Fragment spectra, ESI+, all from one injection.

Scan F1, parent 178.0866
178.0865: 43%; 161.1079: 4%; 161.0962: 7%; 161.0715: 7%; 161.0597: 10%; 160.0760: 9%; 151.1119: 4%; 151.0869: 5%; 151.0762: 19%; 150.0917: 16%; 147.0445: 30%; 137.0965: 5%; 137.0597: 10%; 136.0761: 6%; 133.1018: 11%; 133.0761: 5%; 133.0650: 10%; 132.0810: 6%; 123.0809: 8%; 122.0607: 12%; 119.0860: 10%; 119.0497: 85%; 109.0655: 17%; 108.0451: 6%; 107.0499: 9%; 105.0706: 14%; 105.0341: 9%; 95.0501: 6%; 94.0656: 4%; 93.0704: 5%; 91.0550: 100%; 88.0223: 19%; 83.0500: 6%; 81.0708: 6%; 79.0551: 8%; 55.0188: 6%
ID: Ion formula C10H12NO2+; adduct and structure open. (p = 0.99). RT 405 s.
Peaks:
  178.0865 C10H12NO2+ (precursor)
  161.0597 C10H9O2+ (loss of NH3)
  160.0760 C10H10NO+ (loss of H2O)
  151.0762 C9H11O2+ (loss of HCN)
  150.0917 C9H12NO+ (loss of CO)
  147.0445 C9H7O2+ (loss of CH5N)
  137.0597 C8H9O2+ (loss of C2H3N)
  136.0761 C8H10NO+ (loss of C2H2O)
  133.0650 C9H9O+ (loss of CH3NO)
  132.0810 C9H10N+ (loss of CH2O2)
  123.0809 C8H11O+ (loss of C2HNO)
  122.0607 C7H8NO+ (loss of C3H4O)
  119.0860 C9H11+ (loss of CHNO2)
  119.0497 C8H7O+ (loss of C2H5NO)
  109.0655 C7H9O+ (loss of C3H3NO)
  108.0451 C6H6NO+ (loss of C4H6O)
  107.0499 C7H7O+ (loss of C3H5NO)
  105.0706 C8H9+ (loss of C2H3NO2)
  105.0341 C7H5O+ (loss of C3H7NO)
  95.0501 C6H7O+ (loss of C4H5NO)
  94.0656 C6H8N+ (loss of C4H4O2)
  93.0704 C7H9+ (loss of C3H3NO2)
  91.0550 C7H7+ (loss of C3H5NO2)
  83.0500 C5H7O+ (loss of C5H5NO)
  81.0708 C6H9+ (loss of C4H3NO2)
  79.0551 C6H7+ (loss of C4H5NO2)
  55.0188 C3H3O+ (loss of C7H9NO)

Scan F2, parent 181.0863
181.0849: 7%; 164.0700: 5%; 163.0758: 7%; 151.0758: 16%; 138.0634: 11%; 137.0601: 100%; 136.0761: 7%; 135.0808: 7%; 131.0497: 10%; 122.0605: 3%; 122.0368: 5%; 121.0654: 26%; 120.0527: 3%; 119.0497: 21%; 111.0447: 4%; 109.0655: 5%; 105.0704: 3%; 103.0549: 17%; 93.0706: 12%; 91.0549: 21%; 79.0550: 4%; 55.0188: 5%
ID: Ion formula C10H13O3+; adduct and structure open. (p = 1.00). RT 406 s.
Peaks:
  181.0849 C10H13O3+ (precursor)
  163.0758 C10H11O2+ (loss of H2O)
  151.0758 C9H11O2+ (loss of CH2O)
  137.0601 C8H9O2+ (loss of C2H4O)
  135.0808 C9H11O+ (loss of CH2O2)
  131.0497 C9H7O+ (loss of CH6O2)
  121.0654 C8H9O+ (loss of C2H4O2)
  119.0497 C8H7O+ (loss of C2H6O2)
  111.0447 C6H7O2+ (loss of C4H6O)
  109.0655 C7H9O+ (loss of C3H4O2)
  103.0549 C8H7+ (loss of C2H6O3)
  93.0706 C7H9+ (loss of C3H4O3)
  91.0549 C7H7+ (loss of C3H6O3)
  79.0550 C6H7+ (loss of C4H6O3)
  55.0188 C3H3O+ (loss of C7H10O2)

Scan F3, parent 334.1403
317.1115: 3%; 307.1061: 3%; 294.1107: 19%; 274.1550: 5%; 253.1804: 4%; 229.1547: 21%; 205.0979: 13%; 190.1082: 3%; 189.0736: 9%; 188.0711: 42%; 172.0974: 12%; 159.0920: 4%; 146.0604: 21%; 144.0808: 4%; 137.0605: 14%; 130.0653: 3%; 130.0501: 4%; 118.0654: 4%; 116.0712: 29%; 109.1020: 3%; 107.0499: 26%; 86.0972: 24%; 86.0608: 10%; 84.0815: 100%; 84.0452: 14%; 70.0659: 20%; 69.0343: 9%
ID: Likely formula C16H19N3O5 ([M+H]+, ion C16H20N3O5+). Class: Carboxylic acids and derivatives. (p = 0.87). RT 406 s.
Possible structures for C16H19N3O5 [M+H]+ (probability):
  0.16 Golotimod, NC(CCC(=O)NC(Cc1c[nH]c2ccccc12)C(=O)O)C(=O)O
  0.84 other
Peaks:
  294.1107 C13H16N3O5+ (loss of C3H4)
  205.0979 C11H13N2O2+ (loss of C5H7NO3)
  188.0711 C11H10NO2+ (loss of C5H10N2O3)
  172.0974 C8H14NO3+ (loss of C8H6N2O2)
  159.0920 C10H11N2+ (loss of C6H9NO5)
  146.0604 C9H8NO+ (loss of C7H12N2O4)
  137.0605 C8H9O2+ (loss of C8H11N3O3)
  116.0712 C5H10NO2+
  107.0499 C7H7O+
  86.0972 C5H12N+
  86.0608 C4H8NO+
  84.0815 C5H10N+
  84.0452 C4H6NO+
  70.0659 C4H8N+
  69.0343 C4H5O+

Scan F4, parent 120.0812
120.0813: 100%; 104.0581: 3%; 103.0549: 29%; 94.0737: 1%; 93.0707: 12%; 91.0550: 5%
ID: Ion formula C8H10N+; adduct and structure open. (p = 1.00). RT 407 s.
Peaks:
  120.0813 C8H10N+ (precursor)
  103.0549 C8H7+ (loss of NH3)
  93.0707 C7H9+ (loss of HCN)
  91.0550 C7H7+ (loss of CH3N)

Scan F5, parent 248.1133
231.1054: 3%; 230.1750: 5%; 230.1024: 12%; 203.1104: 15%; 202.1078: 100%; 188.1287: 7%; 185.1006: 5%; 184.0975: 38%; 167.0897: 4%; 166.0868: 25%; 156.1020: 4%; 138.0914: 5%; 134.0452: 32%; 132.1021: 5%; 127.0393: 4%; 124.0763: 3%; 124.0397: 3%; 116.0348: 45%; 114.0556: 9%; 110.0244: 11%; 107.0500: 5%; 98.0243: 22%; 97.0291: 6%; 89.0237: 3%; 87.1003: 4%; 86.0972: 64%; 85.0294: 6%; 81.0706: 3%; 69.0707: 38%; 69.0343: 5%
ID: Likely formula C10H17NO6 ([M+H]+, ion C10H18NO6+). Class: Carboxylic acids and derivatives. (p = 0.98). RT 407 s.
Possible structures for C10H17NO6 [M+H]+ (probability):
  0.16 CCC(C)C(NC(=O)C(O)CC(=O)O)C(=O)O (in silico)
  0.05 CCC(C)C(NC(=O)CC(O)C(=O)O)C(=O)O
  0.79 other
Peaks:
  202.1078 C9H16NO4+ (loss of CH2O2)
  184.0975 C9H14NO3+ (loss of CH2O2 + H2O)
  166.0868 C9H12NO2+ (loss of CH6O4)
  138.0914 C8H12NO+ (loss of C2H6O5)
  134.0452 C4H8NO4+ (loss of C6H10O2)
  132.1021 C6H14NO2+ (loss of C4H4O4)
  127.0393 C6H7O3+ (loss of C4H11NO3)
  116.0348 C4H6NO3+ (loss of C6H12O3)
  114.0556 C5H8NO2+ (loss of C5H10O4)
  110.0244 C5H4NO2+ (loss of C5H14O4)
  107.0500 C7H7O+ (loss of C3H11NO5)
  98.0243 C4H4NO2+ (loss of C6H14O4)
  97.0291 C5H5O2+ (loss of C5H13NO4)
  86.0972 C5H12N+ (loss of C5H6O6)
  85.0294 C4H5O2+ (loss of C6H13NO4)
  69.0707 C5H9+ (loss of C5H9NO6)
  69.0343 C4H5O+ (loss of C6H13NO5)

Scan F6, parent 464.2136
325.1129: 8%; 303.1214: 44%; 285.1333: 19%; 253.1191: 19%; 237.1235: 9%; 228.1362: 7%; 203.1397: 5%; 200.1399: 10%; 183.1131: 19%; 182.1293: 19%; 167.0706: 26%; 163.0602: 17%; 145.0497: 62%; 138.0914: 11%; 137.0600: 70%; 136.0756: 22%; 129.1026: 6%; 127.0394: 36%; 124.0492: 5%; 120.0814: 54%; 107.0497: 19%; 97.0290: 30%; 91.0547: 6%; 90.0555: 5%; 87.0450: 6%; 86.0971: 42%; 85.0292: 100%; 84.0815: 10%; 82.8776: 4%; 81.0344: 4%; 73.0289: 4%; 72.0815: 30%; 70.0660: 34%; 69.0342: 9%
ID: Ion formula C20H34NO11+; adduct and structure open. (p = 0.99). RT 408 s.
Peaks:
  167.0706 C9H11O3+
  163.0602 C6H11O5+
  145.0497 C6H9O4+
  137.0600 C8H9O2+
  127.0394 C6H7O3+
  107.0497 C7H7O+
  97.0290 C5H5O2+
  91.0547 C7H7+
  87.0450 C4H7O2+
  85.0292 C4H5O2+
  81.0344 C5H5O+
  73.0289 C3H5O2+
  69.0342 C4H5O+

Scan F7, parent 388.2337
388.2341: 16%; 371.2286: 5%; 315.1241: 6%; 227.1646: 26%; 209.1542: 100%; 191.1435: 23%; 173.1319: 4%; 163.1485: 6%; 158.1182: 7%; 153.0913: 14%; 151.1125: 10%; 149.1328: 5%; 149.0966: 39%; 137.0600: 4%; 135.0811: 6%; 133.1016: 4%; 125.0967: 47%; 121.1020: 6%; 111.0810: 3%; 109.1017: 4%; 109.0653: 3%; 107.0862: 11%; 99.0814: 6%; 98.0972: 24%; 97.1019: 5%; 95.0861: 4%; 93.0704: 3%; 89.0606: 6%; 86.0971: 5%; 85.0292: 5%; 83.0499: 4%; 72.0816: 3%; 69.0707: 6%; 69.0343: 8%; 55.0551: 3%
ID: Ion formula C19H34NO7+; adduct and structure open. (p = 1.00). RT 408 s.
Peaks:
  388.2341 C19H34NO7+ (precursor)
  227.1646 C13H23O3+ (loss of C6H11NO4)
  209.1542 C13H21O2+ (loss of C6H13NO5)
  191.1435 C13H19O+ (loss of C6H15NO6)
  163.1485 C12H19+
  158.1182 C8H16NO2+
  153.0913 C9H13O2+
  151.1125 C10H15O+
  149.1328 C11H17+
  149.0966 C10H13O+
  135.0811 C9H11O+
  125.0967 C8H13O+
  121.1020 C9H13+
  109.1017 C8H13+
  107.0862 C8H11+
  99.0814 C6H11O+
  97.1019 C7H13+
  89.0606 C4H9O2+
  85.0292 C4H5O2+
  83.0499 C5H7O+
  69.0707 C5H9+
  69.0343 C4H5O+

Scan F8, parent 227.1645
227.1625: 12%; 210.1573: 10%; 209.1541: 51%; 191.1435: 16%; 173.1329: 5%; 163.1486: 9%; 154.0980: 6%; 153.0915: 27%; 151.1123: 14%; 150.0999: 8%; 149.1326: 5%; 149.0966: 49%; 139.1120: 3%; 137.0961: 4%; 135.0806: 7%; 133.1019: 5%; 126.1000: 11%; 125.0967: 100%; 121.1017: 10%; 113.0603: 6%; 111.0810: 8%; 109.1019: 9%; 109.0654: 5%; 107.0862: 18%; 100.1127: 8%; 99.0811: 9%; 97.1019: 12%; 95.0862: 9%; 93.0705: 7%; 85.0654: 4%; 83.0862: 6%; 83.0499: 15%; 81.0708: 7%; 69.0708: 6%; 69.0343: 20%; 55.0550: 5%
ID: Ion formula C13H23O3+; adduct and structure open. (p = 1.00). RT 409 s.
Peaks:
  209.1541 C13H21O2+ (loss of H2O)
  191.1435 C13H19O+ (loss of 2 H2O)
  173.1329 C13H17+ (loss of 3 H2O)
  163.1486 C12H19+ (loss of CH2O2 + H2O)
  153.0915 C9H13O2+ (loss of C4H10O)
  151.1123 C10H15O+ (loss of C3H8O2)
  149.1326 C11H17+ (loss of C2H6O3)
  149.0966 C10H13O+ (loss of C3H10O2)
  133.1019 C10H13+ (loss of C3H10O3)
  125.0967 C8H13O+ (loss of C5H10O2)
  121.1017 C9H13+ (loss of C4H10O3)
  113.0603 C6H9O2+ (loss of C7H14O)
  111.0810 C7H11O+ (loss of C6H12O2)
  109.1019 C8H13+ (loss of C5H10O3)
  109.0654 C7H9O+ (loss of C6H14O2)
  107.0862 C8H11+ (loss of C5H12O3)
  99.0811 C6H11O+ (loss of C7H12O2)
  97.1019 C7H13+ (loss of C6H10O3)
  95.0862 C7H11+ (loss of C6H12O3)
  93.0705 C7H9+ (loss of C6H14O3)
  85.0654 C5H9O+ (loss of C8H14O2)
  83.0862 C6H11+ (loss of C7H12O3)
  83.0499 C5H7O+ (loss of C8H16O2)
  81.0708 C6H9+ (loss of C7H14O3)
  69.0708 C5H9+ (loss of C8H14O3)
  69.0343 C4H5O+ (loss of C9H18O2)
  55.0550 C4H7+ (loss of C9H16O3)

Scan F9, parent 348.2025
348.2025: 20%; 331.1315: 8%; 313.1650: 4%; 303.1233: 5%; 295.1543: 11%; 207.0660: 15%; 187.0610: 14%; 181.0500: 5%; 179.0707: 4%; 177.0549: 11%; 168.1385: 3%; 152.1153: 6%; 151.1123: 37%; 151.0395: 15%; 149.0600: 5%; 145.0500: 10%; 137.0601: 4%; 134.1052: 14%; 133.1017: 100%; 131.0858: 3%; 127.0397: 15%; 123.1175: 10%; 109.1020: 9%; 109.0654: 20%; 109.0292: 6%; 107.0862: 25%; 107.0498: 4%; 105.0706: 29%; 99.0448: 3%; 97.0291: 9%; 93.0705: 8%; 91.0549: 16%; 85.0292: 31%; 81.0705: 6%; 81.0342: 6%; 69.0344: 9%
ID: Likely formula C16H26O7 ([M+NH4]+, ion C16H30NO7+). Class: Prenol lipids. (p = 0.99). RT 410 s.
Peaks:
  348.2025 C16H30NO7+ (precursor)
  187.0610 C8H11O5+ (loss of C8H19NO2)
  181.0500 C9H9O4+ (loss of C7H21NO3)
  179.0707 C10H11O3+ (loss of C6H19NO4)
  177.0549 C10H9O3+ (loss of C6H21NO4)
  151.1123 C10H15O+ (loss of C6H15NO6)
  151.0395 C8H7O3+ (loss of C8H23NO4)
  149.0600 C9H9O2+ (loss of C7H21NO5)
  145.0500 C6H9O4+
  137.0601 C8H9O2+
  133.1017 C10H13+
  127.0397 C6H7O3+
  123.1175 C9H15+
  109.1020 C8H13+
  109.0654 C7H9O+
  109.0292 C6H5O2+
  107.0862 C8H11+
  107.0498 C7H7O+
  105.0706 C8H9+
  97.0291 C5H5O2+
  93.0705 C7H9+
  91.0549 C7H7+
  85.0292 C4H5O2+
  81.0705 C6H9+
  81.0342 C5H5O+
  69.0344 C4H5O+

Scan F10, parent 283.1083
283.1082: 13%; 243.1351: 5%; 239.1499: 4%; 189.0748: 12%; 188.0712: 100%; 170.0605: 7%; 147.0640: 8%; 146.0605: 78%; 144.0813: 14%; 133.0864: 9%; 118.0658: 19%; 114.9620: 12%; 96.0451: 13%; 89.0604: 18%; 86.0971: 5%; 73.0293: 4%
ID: Ion formula C16H15N2O3+; adduct and structure open. (p = 0.94). RT 410 s.
Possible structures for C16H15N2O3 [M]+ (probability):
  0.23 O=C(O)C(Cc1c[nH]c2ccccc12)[n+]1cccc(O)c1 (in silico)
  0.77 other
Peaks:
  283.1082 C16H15N2O3+ (precursor)
  188.0712 C11H10NO2+ (loss of C5H5NO)
  170.0605 C11H8NO+ (loss of C5H7NO2)
  146.0605 C9H8NO+ (loss of C7H7NO2)
  144.0813 C10H10N+ (loss of C6H5NO3)
  118.0658 C8H8N+ (loss of C8H7NO3)
  96.0451 C5H6NO+ (loss of C11H9NO2)

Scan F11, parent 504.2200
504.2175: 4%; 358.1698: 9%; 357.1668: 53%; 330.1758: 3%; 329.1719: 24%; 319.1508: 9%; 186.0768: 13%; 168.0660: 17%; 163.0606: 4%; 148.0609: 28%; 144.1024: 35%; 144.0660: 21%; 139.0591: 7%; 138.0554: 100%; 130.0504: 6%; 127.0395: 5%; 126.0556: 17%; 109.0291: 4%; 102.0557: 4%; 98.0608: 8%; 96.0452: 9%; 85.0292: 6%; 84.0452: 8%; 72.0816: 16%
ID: Likely formula C21H33N3O11 ([M+H]+, ion C21H34N3O11+). Class: Carboxylic acids and derivatives. (p = 0.91). RT 410 s.
Possible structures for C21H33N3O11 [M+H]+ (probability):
  0.14 CC(=O)NC1C2OCC(O2)C(O)C1OC(C)C(=O)NC(C(=O)NC(CCC(=O)O)C(=O)O)C(C)C (in silico)
  0.86 other
Peaks:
  504.2175 C21H34N3O11+ (precursor)
  357.1668 C16H25N2O7+ (loss of C5H9NO4)
  329.1719 C15H25N2O6+ (loss of C6H9NO5)
  319.1508 C13H23N2O7+ (loss of C8H11NO4)
  186.0768 C8H12NO4+
  168.0660 C8H10NO3+
  163.0606 C6H11O5+
  148.0609 C5H10NO4+
  144.1024 C7H14NO2+
  144.0660 C6H10NO3+
  138.0554 C7H8NO2+
  130.0504 C5H8NO3+
  127.0395 C6H7O3+
  126.0556 C6H8NO2+
  102.0557 C4H8NO2+
  98.0608 C5H8NO+
  96.0452 C5H6NO+
  85.0292 C4H5O2+
  84.0452 C4H6NO+
  72.0816 C4H10N+

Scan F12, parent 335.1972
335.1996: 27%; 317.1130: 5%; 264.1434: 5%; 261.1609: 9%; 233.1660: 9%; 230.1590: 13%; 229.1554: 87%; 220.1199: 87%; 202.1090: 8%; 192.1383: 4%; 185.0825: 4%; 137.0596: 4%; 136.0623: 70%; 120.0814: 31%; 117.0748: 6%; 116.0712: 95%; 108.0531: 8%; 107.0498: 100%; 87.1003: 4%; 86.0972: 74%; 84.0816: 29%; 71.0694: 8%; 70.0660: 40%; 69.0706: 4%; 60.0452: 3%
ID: Likely formula C18H26N2O4 ([M+H]+, ion C18H27N2O4+). Class: Carboxylic acids and derivatives. (p = 0.94). RT 411 s.
Peaks:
  335.1996 C18H27N2O4+ (precursor)
  261.1609 C15H21N2O2+ (loss of C3H6O2)
  233.1660 C14H21N2O+ (loss of C4H6O3)
  229.1554 C11H21N2O3+ (loss of C7H6O)
  202.1090 C9H16NO4+ (loss of C9H11N)
  137.0596 C8H9O2+ (loss of C10H18N2O2)
  120.0814 C8H10N+
  116.0712 C5H10NO2+
  107.0498 C7H7O+
  86.0972 C5H12N+
  84.0816 C5H10N+
  70.0660 C4H8N+

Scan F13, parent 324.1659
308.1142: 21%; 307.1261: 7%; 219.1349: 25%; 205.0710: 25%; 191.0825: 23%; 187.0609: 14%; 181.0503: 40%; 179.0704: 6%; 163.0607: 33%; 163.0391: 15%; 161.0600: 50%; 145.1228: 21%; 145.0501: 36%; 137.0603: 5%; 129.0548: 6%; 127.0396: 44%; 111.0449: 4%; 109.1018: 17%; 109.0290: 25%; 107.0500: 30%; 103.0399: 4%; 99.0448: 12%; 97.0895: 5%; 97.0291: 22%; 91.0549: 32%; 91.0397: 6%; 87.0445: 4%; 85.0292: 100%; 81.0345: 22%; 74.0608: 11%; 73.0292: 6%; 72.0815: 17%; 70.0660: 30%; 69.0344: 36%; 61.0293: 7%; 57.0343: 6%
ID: Ion formula C13H26NO8+; adduct and structure open. (p = 0.99). RT 411 s.
Peaks:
  205.0710 C8H13O6+ (loss of C5H13NO2)
  179.0704 C10H11O3+ (loss of C3H15NO5)
  163.0607 C6H11O5+ (loss of C7H15NO3)
  163.0391 C9H7O3+ (loss of C4H19NO5)
  161.0600 C10H9O2+ (loss of C3H17NO6)
  145.1228 C8H17O2+ (loss of C5H9NO6)
  145.0501 C6H9O4+ (loss of C7H17NO4)
  137.0603 C8H9O2+ (loss of C5H17NO6)
  129.0548 C6H9O3+ (loss of C7H17NO5)
  127.0396 C6H7O3+ (loss of C7H19NO5)
  109.1018 C8H13+
  109.0290 C6H5O2+
  107.0500 C7H7O+
  103.0399 C4H7O3+
  99.0448 C5H7O2+
  97.0291 C5H5O2+
  91.0549 C7H7+
  91.0397 C3H7O3+
  87.0445 C4H7O2+
  85.0292 C4H5O2+
  81.0345 C5H5O+
  73.0292 C3H5O2+
  69.0344 C4H5O+
  61.0293 C2H5O2+
  57.0343 C3H5O+

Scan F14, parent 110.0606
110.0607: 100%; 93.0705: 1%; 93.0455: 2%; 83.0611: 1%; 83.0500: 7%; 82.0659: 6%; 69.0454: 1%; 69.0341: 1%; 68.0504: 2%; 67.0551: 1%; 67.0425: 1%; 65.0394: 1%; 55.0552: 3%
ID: Ion formula C6H8NO+; adduct and structure open. (p = 0.95). RT 412 s.
Peaks:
  110.0607 C6H8NO+ (precursor)
  83.0500 C5H7O+ (loss of HCN)
  82.0659 C5H8N+ (loss of CO)
  69.0341 C4H5O+ (loss of C2H3N)
  68.0504 C4H6N+ (loss of C2H2O)
  67.0551 C5H7+ (loss of HNCO)
  65.0394 C5H5+ (loss of CH3NO)
  55.0552 C4H7+ (loss of C2HNO)

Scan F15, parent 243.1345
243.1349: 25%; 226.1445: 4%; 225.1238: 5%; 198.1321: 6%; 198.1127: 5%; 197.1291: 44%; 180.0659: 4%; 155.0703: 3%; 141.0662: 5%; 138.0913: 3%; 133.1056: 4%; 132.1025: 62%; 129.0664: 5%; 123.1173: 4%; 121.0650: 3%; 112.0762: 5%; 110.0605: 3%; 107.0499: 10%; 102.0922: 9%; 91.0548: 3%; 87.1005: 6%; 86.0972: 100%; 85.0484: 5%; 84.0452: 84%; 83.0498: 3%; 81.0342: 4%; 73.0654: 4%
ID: Level 3: related to the [M+H]+ ion of Pyroglutamylvaline, CC(C)C(NC(=O)C1CCC(=O)N1)C(=O)O, with +CH2 (+14.0157 Da). So [M+H]+ of C11H18N2O4. Treat the relationship as a lead only. RT 412 s.
Peaks:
  243.1349 C11H19N2O4+ (precursor)
  225.1238 C11H17N2O3+ (loss of H2O)
  197.1291 C10H17N2O2+ (loss of CH2O2)
  138.0913 C8H12NO+ (loss of C3H7NO3)
  132.1025 C6H14NO2+ (loss of C5H5NO2)
  129.0664 C5H9N2O2+ (loss of C6H10O2)
  86.0972 C5H12N+ (loss of C6H7NO4)
  84.0452 C4H6NO+ (loss of C7H13NO3)

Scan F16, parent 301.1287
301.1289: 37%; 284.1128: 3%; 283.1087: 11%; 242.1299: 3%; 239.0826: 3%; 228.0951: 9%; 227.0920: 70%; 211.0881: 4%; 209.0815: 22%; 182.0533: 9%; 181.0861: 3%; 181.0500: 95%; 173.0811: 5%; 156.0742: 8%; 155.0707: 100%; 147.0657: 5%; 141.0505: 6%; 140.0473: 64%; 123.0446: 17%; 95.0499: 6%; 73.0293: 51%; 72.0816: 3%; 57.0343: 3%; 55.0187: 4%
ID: Likely formula C14H20O7 ([M+H]+, ion C14H21O7+). Class: Organooxygen compounds. (p = 0.96). RT 412 s.
Possible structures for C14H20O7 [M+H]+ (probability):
  0.08 COc1cc(C(=O)CCO)cc(OC)c1OC(CO)CO (in silico)
  0.06 COc1cc(C(=O)CCOCC(O)CO)cc(OC)c1O (in silico)
  0.86 other
Peaks:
  301.1289 C14H21O7+ (precursor)
  227.0920 C11H15O5+ (loss of C3H6O2)
  209.0815 C11H13O4+ (loss of C3H8O3)
  181.0500 C9H9O4+ (loss of C5H12O3)
  173.0811 C8H13O4+ (loss of C6H8O3)
  155.0707 C8H11O3+ (loss of C6H10O4)
  147.0657 C6H11O4+ (loss of C8H10O3)
  140.0473 C7H8O3+•
  123.0446 C7H7O2+ (loss of C7H14O5)
  95.0499 C6H7O+
  73.0293 C3H5O2+

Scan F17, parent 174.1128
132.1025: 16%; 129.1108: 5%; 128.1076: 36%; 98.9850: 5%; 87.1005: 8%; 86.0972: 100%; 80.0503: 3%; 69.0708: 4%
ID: Neutral formula C8H15NO3 ([M+H]+); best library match N-acetyl-l-leucine, SMILES CC(=O)NC(CC(C)C)C(=O)O. The spectrum does not separate it from N-Acetyl-D-allo-isoleucine (CCC(C)C(NC(C)=O)C(=O)O). RT 413 s.
Peaks:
  132.1025 C6H14NO2+ (loss of C2H2O)
  128.1076 C7H14NO+ (loss of CH2O2)
  86.0972 C5H12N+ (loss of C3H4O3)

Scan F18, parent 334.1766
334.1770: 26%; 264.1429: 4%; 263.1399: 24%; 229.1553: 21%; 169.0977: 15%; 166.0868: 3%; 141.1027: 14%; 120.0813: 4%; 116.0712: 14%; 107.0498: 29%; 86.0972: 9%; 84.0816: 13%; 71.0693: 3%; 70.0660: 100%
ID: Likely formula C17H23N3O4 ([M+H]+, ion C17H24N3O4+). (p = 0.98). RT 413 s.
Peaks:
  334.1770 C17H24N3O4+ (precursor)
  263.1399 C14H19N2O3+ (loss of C3H5NO)
  229.1553 C11H21N2O3+ (loss of C6H3NO)
  169.0977 C8H13N2O2+ (loss of C9H11NO2)
  141.1027 C7H13N2O+ (loss of C10H11NO3)
  116.0712 C5H10NO2+
  107.0498 C7H7O+
  86.0972 C5H12N+
  84.0816 C5H10N+
  70.0660 C4H8N+

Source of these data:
Species: Cyrtopodium glutiniferum
Instrument: Q Exactive Plus
Preparation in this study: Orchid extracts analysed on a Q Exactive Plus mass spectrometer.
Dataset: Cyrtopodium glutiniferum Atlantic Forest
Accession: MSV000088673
